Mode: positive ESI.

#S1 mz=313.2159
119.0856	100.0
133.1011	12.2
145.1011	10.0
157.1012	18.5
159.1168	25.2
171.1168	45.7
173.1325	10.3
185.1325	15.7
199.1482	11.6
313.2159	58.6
Ion formula probably C21H29O2+. Observed at 6.4 min.
Peaks:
- 119.0856 C9H11+
- 133.1011 C10H13+
- 145.1011 C11H13+
- 157.1012 C12H13+
- 159.1168 C12H15+
- 171.1168 C13H15+
- 173.1325 C13H17+
- 185.1325 C14H17+
- 199.1482 C15H19+
- 313.2159 C21H29O2+ precursor

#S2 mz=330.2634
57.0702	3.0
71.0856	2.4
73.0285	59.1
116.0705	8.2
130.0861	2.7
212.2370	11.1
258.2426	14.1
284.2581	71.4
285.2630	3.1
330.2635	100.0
The ion is C18H36NO4+. Class: Carboxylic acids and derivatives. Observed at 5.7 min.
Peaks:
- 57.0702 C4H9+
- 73.0285 C3H5O2+
- 116.0705 C5H10NO2+
- 212.2370 C14H30N+
- 258.2426 C15H32NO2+ loss of C3H4O2
- 284.2581 C17H34NO2+ loss of CH2O2
- 330.2635 C18H36NO4+ precursor

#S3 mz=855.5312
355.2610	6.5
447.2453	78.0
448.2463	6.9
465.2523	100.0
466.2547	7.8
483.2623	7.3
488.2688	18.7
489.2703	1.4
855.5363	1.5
Unknown. Observed at 5.7 min.

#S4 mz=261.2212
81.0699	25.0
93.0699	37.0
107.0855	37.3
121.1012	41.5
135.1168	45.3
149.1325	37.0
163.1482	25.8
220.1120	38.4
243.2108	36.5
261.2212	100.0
The ion is C18H29O+. Observed at 6.2 min.
Peaks:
- 81.0699 C6H9+
- 93.0699 C7H9+
- 107.0855 C8H11+
- 121.1012 C9H13+
- 135.1168 C10H15+
- 149.1325 C11H17+
- 163.1482 C12H19+ loss of C6H10O
- 243.2108 C18H27+ loss of H2O
- 261.2212 C18H29O+ precursor

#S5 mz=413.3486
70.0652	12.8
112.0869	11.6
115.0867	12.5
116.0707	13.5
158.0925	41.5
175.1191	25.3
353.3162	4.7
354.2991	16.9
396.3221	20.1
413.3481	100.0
C16:0 N-Acyl Arginine, C22H44N4O3, [M+H]+, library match (level 2). SMILES CCCCCCCCCCCCCCCC(=O)NC(CCCN=C(N)N)C(=O)O Chain, branch and double-bond positions are not determined. Observed at 6.2 min.
Peaks:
- 70.0652 C4H8N+
- 112.0869 C5H10N3+
- 115.0867 C5H11N2O+
- 116.0707 C5H10NO2+
- 158.0925 C6H12N3O2+
- 175.1191 C6H15N4O2+
- 353.3162 C21H41N2O2+ loss of CH4N2O
- 396.3221 C22H42N3O3+ loss of NH3
- 413.3481 C22H45N4O3+ precursor

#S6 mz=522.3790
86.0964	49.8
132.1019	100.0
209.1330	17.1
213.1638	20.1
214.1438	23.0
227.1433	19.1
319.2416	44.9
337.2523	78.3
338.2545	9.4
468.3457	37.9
Leucocholic acid, CC(C)CC(NC(=O)CCC(C)C1CCC2C3C(O)CC4CC(O)CCC4(C)C3CC(O)C12C)C(=O)O or a close isomer (C30H51NO6, [M+H]+). Class: Steroids and steroid derivatives. Observed at 5.9 min.
Peaks:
- 86.0964 C5H12N+
- 132.1019 C6H14NO2+
- 209.1330 C16H17+
- 213.1638 C16H21+
- 214.1438 C11H20NO3+
- 227.1433 C16H19O+
- 468.3457 C30H46NO3+ loss of 3 H2O
Ranked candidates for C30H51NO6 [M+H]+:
- Leucocholic acid, CC(C)CC(NC(=O)CCC(C)C1CCC2C3C(O)CC4CC(O)CCC4(C)C3CC(O)C12C)C(=O)O 0.08
- Ile-CA, CCC(C)C(NC(=O)CCC(C)C1CCC2C3C(O)CC4CC(O)CCC4(C)C3CC(O)C12C)C(=O)O 0.06
- CC(CCC(=O)NCCCCCC(=O)O)C1CCC2C3C(O)CC4CC(O)CCC4(C)C3CC(O)C12C 0.06
- CCC(C)C(NC(=O)CCC(C)C1CCC2C3CC(O)C4CC(O)CCC4(C)C3CC(O)C12C)C(=O)O 0.03
- COC(=O)C(NC(=O)CCC(C)C1CCC2C3C(O)CC4CC(O)CCC4(C)C3CC(O)C12C)C(C)C 0.03
- something else 0.74

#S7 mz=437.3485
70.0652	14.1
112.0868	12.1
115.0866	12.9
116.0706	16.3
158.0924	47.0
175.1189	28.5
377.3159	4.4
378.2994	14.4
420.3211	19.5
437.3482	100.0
C24H45N4O3+; most likely C24H44N4O3 as [M+H]+. No structure assigned. Class: Carboxylic acids and derivatives. Observed at 6.1 min.
Peaks:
- 70.0652 C4H8N+
- 112.0868 C5H10N3+
- 115.0866 C5H11N2O+
- 116.0706 C5H10NO2+
- 158.0924 C6H12N3O2+
- 175.1189 C6H15N4O2+
- 377.3159 C23H41N2O2+ loss of CH4N2O
- 378.2994 C23H40NO3+ loss of CH5N3
- 420.3211 C24H42N3O3+ loss of NH3
- 437.3482 C24H45N4O3+ precursor

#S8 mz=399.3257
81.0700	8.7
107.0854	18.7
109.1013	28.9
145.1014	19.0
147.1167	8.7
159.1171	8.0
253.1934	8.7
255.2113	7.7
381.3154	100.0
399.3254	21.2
The ion is C27H43O2+. Class: Steroids and steroid derivatives. Observed at 5.8 min.
Peaks:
- 81.0700 C6H9+
- 107.0854 C8H11+
- 109.1013 C8H13+
- 145.1014 C11H13+
- 147.1167 C11H15+
- 159.1171 C12H15+
- 255.2113 C19H27+
- 381.3154 C27H41O+ loss of H2O
- 399.3254 C27H43O2+ precursor

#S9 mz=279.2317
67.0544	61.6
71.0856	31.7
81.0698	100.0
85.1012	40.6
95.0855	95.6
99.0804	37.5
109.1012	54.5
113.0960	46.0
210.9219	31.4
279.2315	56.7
The ion is C18H31O2+. Class: Fatty Acyls. Observed at 6.2 min.
Peaks:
- 67.0544 C5H7+
- 71.0856 C5H11+
- 81.0698 C6H9+
- 85.1012 C6H13+
- 95.0855 C7H11+
- 99.0804 C6H11O+
- 109.1012 C8H13+
- 113.0960 C7H13O+
- 279.2315 C18H31O2+ precursor

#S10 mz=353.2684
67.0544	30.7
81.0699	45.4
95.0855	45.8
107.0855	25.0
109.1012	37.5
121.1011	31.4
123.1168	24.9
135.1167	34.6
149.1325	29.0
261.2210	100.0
[M+H]+ of MG 18:3, C21H36O4. Observed at 6.2 min.
Peaks:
- 67.0544 C5H7+
- 81.0699 C6H9+
- 95.0855 C7H11+
- 107.0855 C8H11+
- 109.1012 C8H13+
- 121.1011 C9H13+
- 123.1168 C9H15+
- 135.1167 C10H15+
- 149.1325 C11H17+
- 261.2210 C18H29O+ loss of C3H8O3

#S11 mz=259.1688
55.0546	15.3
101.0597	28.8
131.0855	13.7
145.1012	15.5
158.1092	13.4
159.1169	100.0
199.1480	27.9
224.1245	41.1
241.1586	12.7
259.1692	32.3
The ion is C17H23O2+. Observed at 5.7 min.
Peaks:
- 55.0546 C4H7+
- 101.0597 C5H9O2+
- 131.0855 C10H11+
- 145.1012 C11H13+
- 158.1092 C12H14+•
- 159.1169 C12H15+
- 199.1480 C15H19+ loss of C2H4O2
- 241.1586 C17H21O+ loss of H2O
- 259.1692 C17H23O2+ precursor

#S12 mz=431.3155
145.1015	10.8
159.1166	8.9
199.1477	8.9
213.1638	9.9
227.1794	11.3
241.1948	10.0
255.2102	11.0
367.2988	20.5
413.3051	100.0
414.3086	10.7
The ion is C27H43O4+. Class: Steroids and steroid derivatives. Observed at 6.0 min.
Peaks:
- 145.1015 C11H13+
- 159.1166 C12H15+
- 199.1477 C15H19+
- 213.1638 C16H21+
- 227.1794 C17H23+
- 241.1948 C18H25+
- 255.2102 C19H27+
- 367.2988 C26H39O+ loss of CH2O2 + H2O
- 413.3051 C27H41O3+ loss of H2O

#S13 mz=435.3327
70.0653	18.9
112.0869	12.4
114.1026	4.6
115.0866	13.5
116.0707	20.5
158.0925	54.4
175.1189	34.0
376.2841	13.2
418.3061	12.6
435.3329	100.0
C24H43N4O3+; most likely C24H42N4O3 as [M+H]+. No structure assigned. Class: Carboxylic acids and derivatives. Observed at 5.8 min.
Peaks:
- 70.0653 C4H8N+
- 112.0869 C5H10N3+
- 114.1026 C5H12N3+
- 115.0866 C5H11N2O+
- 116.0707 C5H10NO2+
- 158.0925 C6H12N3O2+
- 175.1189 C6H15N4O2+
- 376.2841 C23H38NO3+ loss of CH5N3
- 418.3061 C24H40N3O3+ loss of NH3
- 435.3329 C24H43N4O3+ precursor

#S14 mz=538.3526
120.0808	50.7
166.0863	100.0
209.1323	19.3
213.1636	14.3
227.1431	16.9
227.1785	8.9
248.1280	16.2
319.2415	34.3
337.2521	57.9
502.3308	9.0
The ion is C33H48NO5+. Class: Steroids and steroid derivatives. Observed at 5.9 min.
Peaks:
- 120.0808 C8H10N+
- 166.0863 C9H12NO2+
- 209.1323 C16H17+
- 213.1636 C16H21+
- 227.1431 C16H19O+
- 227.1785 C17H23+
- 248.1280 C14H18NO3+
- 319.2415 C24H31+
- 337.2521 C24H33O+
- 502.3308 C33H44NO3+ loss of 2 H2O
Ranked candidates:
- Phe-CA, CC(CCC(=O)NC(Cc1ccccc1)C(=O)O)C1CCC2C3C(O)CC4CC(O)CCC4(C)C3CC(O)C12C as [M+H-H2O]+ 0.30
- 7-oxophenylalaninolithocholic acid, CC(CCC(=O)NC(Cc1ccccc1)C(=O)O)C1CCC2C3C(=O)CC4CC(O)CCC4(C)C3CCC12C as [M+H]+ 0.07
- CC(CCC(=O)NC(Cc1ccccc1)C(=O)O)C1CCC2=C3CCC4CC(O)CCC4(C)C3CC(O)C21C as [M+H]+ (in silico) 0.04
- something else 0.59

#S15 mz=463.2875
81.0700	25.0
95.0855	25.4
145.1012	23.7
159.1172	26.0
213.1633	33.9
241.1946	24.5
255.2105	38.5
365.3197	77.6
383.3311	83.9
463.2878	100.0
Level 3: related to the [M+H-2H2O]+ ion of CARP toxin, CC(CCCC(CO)COS(=O)(=O)O)C1CCC2C3C(O)CC4CC(O)CCC4(C)C3CC(O)C12C, with -H2O2 (-34.0055 Da). Ion formula C27H43O4S+. The formula is firmer than the structure. Observed at 6.3 min.
Peaks:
- 95.0855 C7H11+
- 145.1012 C11H13+
- 159.1172 C12H15+
- 213.1633 C16H21+
- 241.1946 C18H25+
- 255.2105 C19H27+
- 365.3197 C27H41+ loss of H2O4S
- 383.3311 C27H43O+ loss of SO3
- 463.2878 C27H43O4S+ precursor

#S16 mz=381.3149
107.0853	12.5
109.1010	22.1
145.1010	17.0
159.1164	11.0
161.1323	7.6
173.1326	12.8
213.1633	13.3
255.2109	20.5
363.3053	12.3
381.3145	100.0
The ion is C27H41O+. Class: Steroids and steroid derivatives. Observed at 5.8 min.
Peaks:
- 107.0853 C8H11+
- 109.1010 C8H13+
- 145.1010 C11H13+
- 159.1164 C12H15+
- 161.1323 C12H17+
- 173.1326 C13H17+
- 213.1633 C16H21+
- 255.2109 C19H27+
- 363.3053 C27H39+ loss of H2O
- 381.3145 C27H41O+ precursor

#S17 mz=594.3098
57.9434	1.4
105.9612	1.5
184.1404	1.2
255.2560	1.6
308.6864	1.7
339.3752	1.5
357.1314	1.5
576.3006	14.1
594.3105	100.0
No confident match or formula. Observed at 6.0 min.

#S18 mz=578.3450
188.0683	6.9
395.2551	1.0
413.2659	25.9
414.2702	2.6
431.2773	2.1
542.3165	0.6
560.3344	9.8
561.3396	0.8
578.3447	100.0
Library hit: Phe-CA; C33H49NO6; [M+Na]+; OC1CC2CC(O)CCC2(C)C2CC(O)C3(C)C(C(C)CCC(=O)NC(Cc4ccccc4)C(=O)O)CCC3C12. Isomers are not excluded. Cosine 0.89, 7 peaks. Observed at 6.0 min.
Peaks:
- 188.0683 C9H11NNaO2+
- 395.2551 C24H36NaO3+
- 413.2659 C24H38NaO4+
- 431.2773 C24H40NaO5+
- 560.3344 C33H47NNaO5+ loss of H2O
- 578.3447 C33H49NNaO6+ precursor

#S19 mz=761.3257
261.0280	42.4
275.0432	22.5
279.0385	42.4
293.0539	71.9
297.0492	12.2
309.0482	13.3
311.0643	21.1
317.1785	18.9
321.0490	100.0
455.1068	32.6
Unknown. Observed at 6.2 min.

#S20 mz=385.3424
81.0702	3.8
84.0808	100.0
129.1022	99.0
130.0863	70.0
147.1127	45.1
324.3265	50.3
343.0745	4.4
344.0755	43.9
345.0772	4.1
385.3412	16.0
Formula C22H44N2O3, ion [M+H]+. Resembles Lys-C16:0 (CCCCCCCCCCCCCCCC(=O)NC(CCCCN)C(=O)O) but not peak for peak; possibly an isomer. Ambiguous: CCCCCCCCCCCCCCCC(=O)NCCCCC(N)C(=O)O fits too. Belongs to Organic acids and derivatives / Carboxylic acids and derivatives. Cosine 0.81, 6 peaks. Observed at 6.2 min.
Peaks:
- 81.0702 C6H9+
- 84.0808 C5H10N+
- 129.1022 C6H13N2O+
- 130.0863 C6H12NO2+
- 147.1127 C6H15N2O2+
- 385.3412 C22H45N2O3+ precursor

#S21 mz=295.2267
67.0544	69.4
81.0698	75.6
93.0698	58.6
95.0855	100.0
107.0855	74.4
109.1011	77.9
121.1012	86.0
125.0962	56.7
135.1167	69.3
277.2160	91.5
The ion is C18H31O3+. Observed at 5.9 min.
Peaks:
- 67.0544 C5H7+
- 81.0698 C6H9+
- 93.0698 C7H9+
- 95.0855 C7H11+
- 107.0855 C8H11+
- 109.1011 C8H13+
- 121.1012 C9H13+
- 125.0962 C8H13O+
- 135.1167 C10H15+
- 277.2160 C18H29O2+ loss of H2O

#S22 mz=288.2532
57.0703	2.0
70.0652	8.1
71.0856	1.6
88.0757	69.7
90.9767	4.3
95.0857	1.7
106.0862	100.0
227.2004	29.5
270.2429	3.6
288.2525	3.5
Lauryl diethanolamide, C16H33NO3, [M+H]+, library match (level 2). SMILES CCCCCCCCCCCC(=O)N(CCO)CCO Chain isomers are possible. Class: Lipids and lipid-like molecules / Fatty Acyls. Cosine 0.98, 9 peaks. Observed at 6.3 min.
Peaks:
- 70.0652 C4H8N+
- 71.0856 C5H11+
- 88.0757 C4H10NO+
- 95.0857 C7H11+
- 106.0862 C4H12NO2+
- 227.2004 C14H27O2+ loss of C2H7NO
- 270.2429 C16H32NO2+ loss of H2O
- 288.2525 C16H34NO3+ precursor

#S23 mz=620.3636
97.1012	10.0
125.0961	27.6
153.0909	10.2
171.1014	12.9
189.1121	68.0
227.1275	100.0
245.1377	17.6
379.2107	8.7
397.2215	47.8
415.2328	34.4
Ion formula probably C30H54NO12+. Observed at 6.0 min.
Peaks:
- 97.1012 C7H13+
- 125.0961 C8H13O+
- 153.0909 C9H13O2+
- 171.1014 C9H15O3+
- 189.1121 C9H17O4+
- 227.1275 C12H19O4+
- 245.1377 C12H21O5+
- 397.2215 C21H33O7+
- 415.2328 C21H35O8+

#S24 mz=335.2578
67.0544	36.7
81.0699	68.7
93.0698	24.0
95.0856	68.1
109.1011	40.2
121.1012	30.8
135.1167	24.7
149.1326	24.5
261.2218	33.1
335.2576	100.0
The ion is C21H35O3+. Observed at 6.2 min.
Peaks:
- 67.0544 C5H7+
- 81.0699 C6H9+
- 93.0698 C7H9+
- 95.0856 C7H11+
- 109.1011 C8H13+
- 121.1012 C9H13+
- 135.1167 C10H15+
- 149.1326 C11H17+
- 261.2218 C18H29O+ loss of C3H6O2
- 335.2576 C21H35O3+ precursor

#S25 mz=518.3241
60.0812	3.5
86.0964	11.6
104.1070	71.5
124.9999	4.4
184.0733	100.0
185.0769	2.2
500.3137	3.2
Lipid: LPC 18:3 (C26H48NO7P, [M+H]+). Observed at 6.3 min.
Peaks:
- 86.0964 C5H12N+
- 104.1070 C5H14NO+
- 124.9999 C2H6O4P+
- 184.0733 C5H15NO4P+

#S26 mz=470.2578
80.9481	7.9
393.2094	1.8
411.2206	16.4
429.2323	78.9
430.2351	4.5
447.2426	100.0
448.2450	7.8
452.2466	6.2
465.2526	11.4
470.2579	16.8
No annotation. Observed at 6.4 min.

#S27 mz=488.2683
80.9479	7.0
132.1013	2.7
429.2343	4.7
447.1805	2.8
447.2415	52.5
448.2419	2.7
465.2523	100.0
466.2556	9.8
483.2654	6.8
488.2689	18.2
Unassigned. Observed at 5.9 min.

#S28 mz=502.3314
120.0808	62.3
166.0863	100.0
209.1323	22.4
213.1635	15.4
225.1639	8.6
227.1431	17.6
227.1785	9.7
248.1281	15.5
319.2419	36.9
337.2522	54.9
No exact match. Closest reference: Phe-DCA, CC(CCC(=O)NC(Cc1ccccc1)C(=O)O)C1CCC2C3CCC4CC(O)CCC4(C)C3CC(O)C12C ([M+H-2H2O]+ 504.3472), shifted by -2.0157 (-H2). That gives C33H44NO3+. The link is tentative. Observed at 5.9 min.
Peaks:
- 120.0808 C8H10N+
- 166.0863 C9H12NO2+
- 209.1323 C16H17+
- 213.1635 C16H21+
- 225.1639 C17H21+
- 227.1431 C16H19O+
- 227.1785 C17H23+
- 248.1281 C14H18NO3+
- 319.2419 C24H31+
- 337.2522 C24H33O+

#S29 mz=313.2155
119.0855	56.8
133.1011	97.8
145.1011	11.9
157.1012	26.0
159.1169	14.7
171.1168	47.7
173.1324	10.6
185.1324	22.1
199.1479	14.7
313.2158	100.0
Ion formula probably C21H29O2+. Observed at 5.6 min.
Peaks:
- 119.0855 C9H11+
- 133.1011 C10H13+
- 145.1011 C11H13+
- 157.1012 C12H13+
- 159.1169 C12H15+
- 171.1168 C13H15+
- 173.1324 C13H17+
- 185.1324 C14H17+
- 199.1479 C15H19+
- 313.2158 C21H29O2+ precursor

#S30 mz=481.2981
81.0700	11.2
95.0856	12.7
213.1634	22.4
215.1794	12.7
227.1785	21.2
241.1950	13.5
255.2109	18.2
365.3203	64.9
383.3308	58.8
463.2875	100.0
C27H45O5S+; most likely C27H48O7S as [M+H-2H2O]+. No structure assigned. Class: Steroids and steroid derivatives. Observed at 6.3 min.
Peaks:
- 81.0700 C6H9+
- 95.0856 C7H11+
- 213.1634 C16H21+
- 215.1794 C16H23+
- 227.1785 C17H23+
- 241.1950 C18H25+
- 255.2109 C19H27+
- 383.3308 C27H43O+ loss of H2O4S
- 463.2875 C27H43O4S+ loss of H2O
Ranked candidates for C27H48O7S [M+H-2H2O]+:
- CC(CCCC(C)C1CCC2C3C(O)CC4CC(O)CCC4(C)C3CC(O)C12C)COS(=O)(=O)O (in silico) 0.10
- something else 0.90

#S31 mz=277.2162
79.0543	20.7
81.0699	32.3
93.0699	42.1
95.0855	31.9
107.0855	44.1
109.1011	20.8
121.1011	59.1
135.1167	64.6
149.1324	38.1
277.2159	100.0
The ion is C18H29O2+. Observed at 5.9 min.
Peaks:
- 79.0543 C6H7+
- 81.0699 C6H9+
- 93.0699 C7H9+
- 95.0855 C7H11+
- 107.0855 C8H11+
- 109.1011 C8H13+
- 121.1011 C9H13+
- 135.1167 C10H15+
- 149.1324 C11H17+
- 277.2159 C18H29O2+ precursor

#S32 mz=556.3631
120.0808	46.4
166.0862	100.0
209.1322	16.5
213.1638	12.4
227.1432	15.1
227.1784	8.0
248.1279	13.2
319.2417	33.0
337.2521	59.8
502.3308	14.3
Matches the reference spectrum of Phe-CA. Formula C33H49NO6, ion [M+H]+, structure CC(CCC(=O)NC(Cc1ccccc1)C(=O)O)C1CCC2C3C(O)CC4CC(O)CCC4(C)C3CC(O)C12C. Observed at 5.9 min.
Peaks:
- 120.0808 C8H10N+ phenylalanine immonium
- 166.0862 C9H12NO2+ (*NC(Cc1ccccc1)C(=O)O)
- 209.1322 C16H17+
- 213.1638 C16H21+
- 227.1432 C16H19O+
- 227.1784 C17H23+
- 248.1279 C14H18NO3+ (*C(C)CCC(=O)NC(Cc1ccccc1)C(=O)O)
- 319.2417 C24H31+
- 337.2521 C24H33O+
- 502.3308 C33H44NO3+ loss of 3 H2O

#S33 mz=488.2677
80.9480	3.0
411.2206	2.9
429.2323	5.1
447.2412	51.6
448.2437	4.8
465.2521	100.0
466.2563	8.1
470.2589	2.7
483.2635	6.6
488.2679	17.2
Not annotated. Observed at 5.7 min.

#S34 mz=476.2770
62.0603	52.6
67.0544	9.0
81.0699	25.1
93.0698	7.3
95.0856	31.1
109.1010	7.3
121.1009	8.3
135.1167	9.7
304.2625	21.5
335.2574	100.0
Fragments are those of a lysophosphatidylethanolamine. Mass fits LPE 18:3, C23H42NO7P, as [M+H]+. Double-bond position and branching are not determined. Observed at 6.3 min.
Peaks:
- 62.0603 C2H8NO+
- 67.0544 C5H7+
- 81.0699 C6H9+
- 93.0698 C7H9+
- 95.0856 C7H11+
- 109.1010 C8H13+
- 121.1009 C9H13+
- 135.1167 C10H15+
- 304.2625 C20H34NO+
- 335.2574 C21H35O3+

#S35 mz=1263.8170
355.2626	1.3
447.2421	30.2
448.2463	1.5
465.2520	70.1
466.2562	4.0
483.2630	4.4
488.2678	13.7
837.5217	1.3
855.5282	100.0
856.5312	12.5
Unknown. Observed at 5.7 min.

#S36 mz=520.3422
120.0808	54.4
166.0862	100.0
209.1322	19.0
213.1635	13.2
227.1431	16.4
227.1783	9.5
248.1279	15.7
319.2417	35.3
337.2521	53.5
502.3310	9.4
C33H49NO6, seen as [M+H-2H2O]+. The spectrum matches Phe-CA, CC(CCC(=O)NC(Cc1ccccc1)C(=O)O)C1CCC2C3C(O)CC4CC(O)CCC4(C)C3CC(O)C12C (MSI level 2). Ambiguous: Phe-gMCA (CC(CCC(=O)NC(Cc1ccccc1)C(=O)O)C1CCC2C3C(O)C(O)C4CC(O)CCC4(C)C3CCC12C) fits too. Observed at 5.9 min.
Peaks:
- 120.0808 C8H10N+
- 166.0862 C9H12NO2+
- 209.1322 C16H17+
- 213.1635 C16H21+
- 227.1431 C16H19O+
- 248.1279 C14H18NO3+
- 319.2417 C24H31+
- 337.2521 C24H33O+
- 502.3310 C33H44NO3+ loss of H2O

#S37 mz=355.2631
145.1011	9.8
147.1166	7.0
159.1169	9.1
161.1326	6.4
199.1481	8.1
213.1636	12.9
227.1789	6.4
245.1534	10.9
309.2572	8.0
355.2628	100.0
The ion is C24H35O2+. Class: Steroids and steroid derivatives. Observed at 6.1 min.
Peaks:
- 145.1011 C11H13+
- 147.1166 C11H15+
- 159.1169 C12H15+
- 161.1326 C12H17+
- 199.1481 C15H19+
- 213.1636 C16H21+
- 227.1789 C17H23+
- 245.1534 C16H21O2+
- 309.2572 C23H33+ loss of CH2O2
- 355.2628 C24H35O2+ precursor

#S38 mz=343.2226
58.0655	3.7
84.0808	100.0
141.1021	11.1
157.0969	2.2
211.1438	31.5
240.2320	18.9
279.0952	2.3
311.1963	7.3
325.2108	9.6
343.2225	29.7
C17H31N2O5+; most likely C17H30N2O5 as [M+H]+. No structure assigned. Observed at 5.8 min.
Peaks:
- 84.0808 C5H10N+
- 141.1021 C7H13N2O+
- 211.1438 C11H19N2O2+
- 240.2320 C15H30NO+
- 311.1963 C16H27N2O4+ loss of CH4O
- 343.2225 C17H31N2O5+ precursor

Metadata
Source given for the study: Mammalia
Instrument: Q Exactive
Preparation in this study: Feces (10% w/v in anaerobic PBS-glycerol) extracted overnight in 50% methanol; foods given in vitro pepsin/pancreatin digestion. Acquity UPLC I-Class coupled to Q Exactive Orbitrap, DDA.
Method: LC-MS/MS, Q Exactive, DDA
Material: in vitro digested food
Extract: 50% methanol
Title: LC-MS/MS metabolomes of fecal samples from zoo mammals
